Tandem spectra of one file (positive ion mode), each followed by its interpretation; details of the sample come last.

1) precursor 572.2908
105.0332:91[C7H5O+] 267.1743:42[C19H23O+] 285.1847:33[C19H25O2+] 293.1533:40[C20H21O2+] 295.1682:30 311.1640:88[C20H23O3+] 313.1787:53 433.2204:65[C24H33O7+ (loss of C7H9NO2)] 495.2363:100[C29H35O7+ (loss of C2H7NO2)] 496.2393:32
Assignment: Likely formula C31H38O9 ([M+NH4]+, ion C31H42NO9+). Retention time: 177 s.

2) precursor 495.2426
105.0330:89[C7H5O+] 267.1721:49[C19H23O+] 268.1767:25 285.1855:31[C19H25O2+] 295.1690:53 296.1727:56 297.1790:25 313.1778:56 314.1813:28 495.2356:100[C29H35O7+ (precursor)]
Assignment: Composition C29H35O7+; not identified further. Retention time: 178 s.

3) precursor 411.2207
83.0488:21[C5H7O+] 175.0769:15[C11H11O2+] 225.1245:15[C16H17O+ (loss of C9H14O4)] 265.1569:20[C19H21O+ (loss of C6H10O4)] 275.1304:43[C16H19O4+ (loss of C9H12O)] 283.1672:15[C19H23O2+ (loss of C6H8O3)] 293.1527:40[C20H21O2+ (loss of C5H10O3)] 311.1648:100[C20H23O3+ (loss of C5H8O2)] 312.1718:21 411.2180:14[C25H31O5+ (precursor)]
Assignment: Composition C25H31O5+; not identified further. Retention time: 180 s.

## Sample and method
Species: Euphorbia abdelkuri
Instrument: Maxis II q-TOF
Study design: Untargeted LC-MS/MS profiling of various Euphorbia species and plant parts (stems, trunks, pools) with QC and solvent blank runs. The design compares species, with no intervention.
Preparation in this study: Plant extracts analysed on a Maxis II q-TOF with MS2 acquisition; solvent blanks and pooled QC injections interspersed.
Title: Various plant parts
Tags: Euphorbia, LC-MS
